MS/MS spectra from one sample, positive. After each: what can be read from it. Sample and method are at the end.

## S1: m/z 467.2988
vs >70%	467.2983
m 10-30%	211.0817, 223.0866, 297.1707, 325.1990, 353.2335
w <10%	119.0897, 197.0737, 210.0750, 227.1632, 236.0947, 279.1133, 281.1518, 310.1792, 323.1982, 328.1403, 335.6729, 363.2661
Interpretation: No confident match or formula. RT 8.1 min.

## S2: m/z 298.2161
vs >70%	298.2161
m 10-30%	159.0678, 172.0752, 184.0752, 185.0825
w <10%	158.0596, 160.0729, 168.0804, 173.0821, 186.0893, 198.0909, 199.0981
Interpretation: Ion C20H28NO+; neutral C20H27NO, RDBE 8; structure open. RT 7.3 min.
Fragment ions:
298.2161 C20H28NO+ precursor
198.0909 C13H12NO+
185.0825 C12H11NO+•
184.0752 C12H10NO+
172.0752 C11H10NO+
168.0804 C12H10N+
159.0678 C10H9NO+•

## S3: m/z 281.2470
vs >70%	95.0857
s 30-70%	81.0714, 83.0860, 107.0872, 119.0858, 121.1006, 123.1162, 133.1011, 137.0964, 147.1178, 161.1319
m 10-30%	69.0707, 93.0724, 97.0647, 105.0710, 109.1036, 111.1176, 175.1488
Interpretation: The ion is C18H33O2+. Class: Fatty Acyls. Confidence 1.00. RT 8.6 min.
Fragment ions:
137.0964 C9H13O+
133.1011 C10H13+
123.1162 C9H15+
121.1006 C9H13+
119.0858 C9H11+
111.1176 C8H15+
97.0647 C6H9O+
95.0857 C7H11+
83.0860 C6H11+
69.0707 C5H9+

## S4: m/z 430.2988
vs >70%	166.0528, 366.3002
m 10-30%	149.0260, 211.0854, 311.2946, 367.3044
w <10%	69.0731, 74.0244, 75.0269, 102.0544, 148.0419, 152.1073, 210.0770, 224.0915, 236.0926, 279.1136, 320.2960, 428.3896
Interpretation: Likely formula C23H43NO4S ([M+H]+, ion C23H44NO4S+). Class: Carboxylic acids and derivatives. Confidence 0.91. RT 7.5 min.
Fragment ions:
366.3002 C22H40NO3+
320.2960 C21H38NO+
311.2946 C20H39O2+
166.0528 C5H12NO3S+
152.1073 C9H14NO+
148.0419 C5H10NO2S+
102.0544 C4H8NO2+
75.0269 C3H7S+
74.0244 C2H4NO2+

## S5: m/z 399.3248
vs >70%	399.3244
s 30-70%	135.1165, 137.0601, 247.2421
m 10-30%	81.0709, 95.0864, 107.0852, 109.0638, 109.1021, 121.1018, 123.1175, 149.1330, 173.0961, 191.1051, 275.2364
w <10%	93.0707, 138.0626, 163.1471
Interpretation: The ion is C27H43O2+. Class: Steroids and steroid derivatives. Confidence 1.00. RT 9.7 min.
Chance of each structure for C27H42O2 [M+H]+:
CC(C)CCCC(C)C1CCC2C3CCC4=CC(=O)C(O)=CC4(C)C3CCC12C, p=0.09
Cholest-4-ene-3,6-dione, (8x,9x,14x)-, CC(C)CCCC(C)C1CCC2C3CC(=O)C4=CC(=O)CCC4(C)C3CCC12C, p=0.05
CC(CCCC(C)(C)O)C1CCC2C3CC=C4CC(=O)C=CC4(C)C3CCC12C, p=0.04
CC(C)CCCC(C)C1CCC2C3CCC45OC4C(=O)C=CC5(C)C3CCC12C, p=0.04
CC(C)CCCC(C)C1CCC2C3CCC4=CC(=O)CC(=O)C4(C)C3CCC12C (in silico), p=0.03
something else, p=0.75
Fragment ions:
399.3244 C27H43O2+ precursor
275.2364 C19H31O+
247.2421 C18H31+
173.0961 C12H13O+
149.1330 C11H17+
137.0601 C8H9O2+
135.1165 C10H15+
123.1175 C9H15+
121.1018 C9H13+
109.1021 C8H13+
109.0638 C7H9O+
107.0852 C8H11+
95.0864 C7H11+
93.0707 C7H9+
81.0709 C6H9+

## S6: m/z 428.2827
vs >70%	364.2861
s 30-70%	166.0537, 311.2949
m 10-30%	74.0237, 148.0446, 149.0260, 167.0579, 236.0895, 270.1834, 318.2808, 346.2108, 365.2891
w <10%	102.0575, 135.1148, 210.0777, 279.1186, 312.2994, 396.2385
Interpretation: The ion is C23H42NO4S+. Class: Carboxylic acids and derivatives. Confidence 0.92. RT 7.0 min.
Fragment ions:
311.2949 C20H39O2+
166.0537 C5H12NO3S+
74.0237 C2H4NO2+

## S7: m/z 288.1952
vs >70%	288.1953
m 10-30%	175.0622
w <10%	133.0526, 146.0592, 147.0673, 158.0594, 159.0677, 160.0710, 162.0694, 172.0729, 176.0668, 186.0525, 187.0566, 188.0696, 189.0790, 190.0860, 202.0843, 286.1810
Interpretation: Level 3: related to the [M+H]+ ion of HMNQ, CCCCCCCCCc1[nH]c2ccccc2c(=O)c1C, with +O -CH2 (+1.9793 Da). (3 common, 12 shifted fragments) So [M+H]+ of C18H25NO2. The link is tentative. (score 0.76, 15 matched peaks). RT 10.3 min.
Fragment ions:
288.1953 C18H26NO2+ precursor
190.0860 C11H12NO2+
189.0790 C11H11NO2+•
188.0696 C11H10NO2+
175.0622 C10H9NO2+•
147.0673 C9H9NO+•
146.0592 C9H8NO+

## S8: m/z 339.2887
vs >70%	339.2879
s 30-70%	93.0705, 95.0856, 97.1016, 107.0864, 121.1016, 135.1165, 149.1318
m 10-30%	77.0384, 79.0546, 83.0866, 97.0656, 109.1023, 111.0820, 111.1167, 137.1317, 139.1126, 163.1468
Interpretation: The ion is C21H39O3+. Confidence 1.00. RT 8.5 min.
Fragment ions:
339.2879 C21H39O3+ precursor
149.1318 C11H17+
139.1126 C9H15O+
137.1317 C10H17+
135.1165 C10H15+
121.1016 C9H13+
111.1167 C8H15+
107.0864 C8H11+
97.1016 C7H13+
97.0656 C6H9O+
95.0856 C7H11+
93.0705 C7H9+
79.0546 C6H7+
77.0384 C6H5+

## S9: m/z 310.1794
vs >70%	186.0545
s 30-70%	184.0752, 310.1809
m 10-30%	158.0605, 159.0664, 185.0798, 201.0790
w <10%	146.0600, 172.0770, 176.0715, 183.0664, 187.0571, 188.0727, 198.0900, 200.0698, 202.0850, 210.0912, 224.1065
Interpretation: Precursor ion composition C20H24NO2+; no structure assigned. RT 5.9 min.
Fragment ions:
310.1809 C20H24NO2+ precursor
224.1065 C15H14NO+
201.0790 C12H11NO2+•
200.0698 C12H10NO2+
186.0545 C11H8NO2+
184.0752 C12H10NO+
176.0715 C10H10NO2+
158.0605 C10H8NO+
146.0600 C9H8NO+

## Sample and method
Species: Pseudomonas aeruginosa
Instrument: impact
Preparation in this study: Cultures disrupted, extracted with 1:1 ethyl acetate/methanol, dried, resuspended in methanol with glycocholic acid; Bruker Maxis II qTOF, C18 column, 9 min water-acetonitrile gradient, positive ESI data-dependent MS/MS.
Sample: porcine gastric mucin % w/v: 0.5; medium: Romling artificial sputum medium; strain: PAO1; setting: static 24-well plate, 37 C; time: 72 h
Title: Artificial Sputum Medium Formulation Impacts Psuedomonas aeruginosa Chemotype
